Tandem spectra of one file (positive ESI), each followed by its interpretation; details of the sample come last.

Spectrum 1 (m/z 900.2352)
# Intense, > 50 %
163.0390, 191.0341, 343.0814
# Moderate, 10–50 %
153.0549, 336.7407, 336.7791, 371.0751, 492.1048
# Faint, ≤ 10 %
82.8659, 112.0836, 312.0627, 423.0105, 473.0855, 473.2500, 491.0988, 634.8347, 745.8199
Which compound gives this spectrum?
C45H42NO19+; most likely C45H38O19 as [M+NH4]+. No structure assigned. It comes off at 387 s.

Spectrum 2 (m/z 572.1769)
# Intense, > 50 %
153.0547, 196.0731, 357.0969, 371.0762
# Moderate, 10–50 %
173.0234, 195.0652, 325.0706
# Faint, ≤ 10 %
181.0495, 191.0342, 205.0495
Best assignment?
C28H30NO12+; most likely C28H26O12 as [M+NH4]+. No structure assigned. It comes off at 377 s.

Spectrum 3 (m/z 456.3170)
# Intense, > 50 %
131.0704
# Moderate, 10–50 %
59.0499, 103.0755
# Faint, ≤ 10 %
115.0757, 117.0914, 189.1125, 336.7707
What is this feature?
C21H46NO9+; most likely C21H42O9 as [M+NH4]+. No structure assigned. Class: Organooxygen compounds. It comes off at 379 s.
Chance of each structure for C21H42O9 [M+NH4]+: CC(O)COC(C)COC(C)COC(C)COC(C)COC(C)COC(C)C(=O)O (in silico) (15%); CC(O)COC(C)COC(C)COC(C)COC(C)COC(C)COCCC(=O)O (5%); not listed (80%)

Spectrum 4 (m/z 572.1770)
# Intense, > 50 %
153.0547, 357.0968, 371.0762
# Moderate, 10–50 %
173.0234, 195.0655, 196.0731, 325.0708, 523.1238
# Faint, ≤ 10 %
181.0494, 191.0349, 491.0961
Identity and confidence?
C28H30NO12+; most likely C28H26O12 as [M+NH4]+. No structure assigned. It comes off at 382 s.

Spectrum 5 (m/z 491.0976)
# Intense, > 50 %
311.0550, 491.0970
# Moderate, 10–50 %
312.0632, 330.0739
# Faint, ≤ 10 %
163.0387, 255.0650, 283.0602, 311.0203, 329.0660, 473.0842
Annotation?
Level 4: C26H19O10+. It comes off at 403 s.

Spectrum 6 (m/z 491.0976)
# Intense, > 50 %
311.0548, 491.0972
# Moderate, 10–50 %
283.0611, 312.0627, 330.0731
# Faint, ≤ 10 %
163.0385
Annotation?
The ion is best explained as C26H19O10+. It comes off at 402 s.

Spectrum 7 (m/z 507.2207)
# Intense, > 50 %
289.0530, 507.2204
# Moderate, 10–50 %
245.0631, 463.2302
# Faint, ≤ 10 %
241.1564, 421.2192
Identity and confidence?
C24H36NaO10+; most likely C24H36O10 as [M+Na]+. No structure assigned. Class: Prenol lipids. It comes off at 378 s.

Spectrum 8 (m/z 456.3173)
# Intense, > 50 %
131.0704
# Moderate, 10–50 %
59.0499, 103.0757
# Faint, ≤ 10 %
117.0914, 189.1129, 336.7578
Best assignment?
C21H46NO9+; most likely C21H42O9 as [M+NH4]+. No structure assigned. Class: Organooxygen compounds. It comes off at 376 s.
Chance of each structure for C21H42O9 [M+NH4]+: CC(O)COC(C)COC(C)COC(C)COC(C)COC(C)COC(C)C(=O)O (in silico) (15%); CC(O)COC(C)COC(C)COC(C)COC(C)COC(C)COCCC(=O)O (5%); not listed (80%)

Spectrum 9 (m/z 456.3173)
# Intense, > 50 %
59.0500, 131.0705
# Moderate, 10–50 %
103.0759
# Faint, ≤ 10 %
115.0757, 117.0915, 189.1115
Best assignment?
C21H46NO9+; most likely C21H42O9 as [M+NH4]+. No structure assigned. Class: Organooxygen compounds. It comes off at 380 s.
Chance of each structure for C21H42O9 [M+NH4]+: CC(O)COC(C)COC(C)COC(C)COC(C)COC(C)COC(C)C(=O)O (in silico) (15%); CC(O)COC(C)COC(C)COC(C)COC(C)COC(C)COCCC(=O)O (5%); not listed (80%)

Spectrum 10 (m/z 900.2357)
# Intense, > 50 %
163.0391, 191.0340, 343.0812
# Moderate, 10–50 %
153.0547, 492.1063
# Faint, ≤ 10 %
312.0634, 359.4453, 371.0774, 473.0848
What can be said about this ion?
C45H42NO19+; most likely C45H38O19 as [M+NH4]+. No structure assigned. It comes off at 388 s.

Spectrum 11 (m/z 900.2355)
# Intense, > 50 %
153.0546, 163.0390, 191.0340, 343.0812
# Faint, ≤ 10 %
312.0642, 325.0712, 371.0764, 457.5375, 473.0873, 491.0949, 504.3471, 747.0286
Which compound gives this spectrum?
C45H42NO19+; most likely C45H38O19 as [M+NH4]+. No structure assigned. It comes off at 386 s.

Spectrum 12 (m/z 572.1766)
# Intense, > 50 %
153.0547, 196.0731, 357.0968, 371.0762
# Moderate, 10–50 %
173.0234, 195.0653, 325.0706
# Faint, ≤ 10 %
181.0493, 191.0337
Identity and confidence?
C28H30NO12+; most likely C28H26O12 as [M+NH4]+. No structure assigned. It comes off at 378 s.

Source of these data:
Source: Zamioculcas zamiifolia
MS platform: Orbitrap Fusion
Material: leaf
Setting: botanical garden, adult live plants
Title: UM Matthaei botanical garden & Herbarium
Keywords: Plant peptides
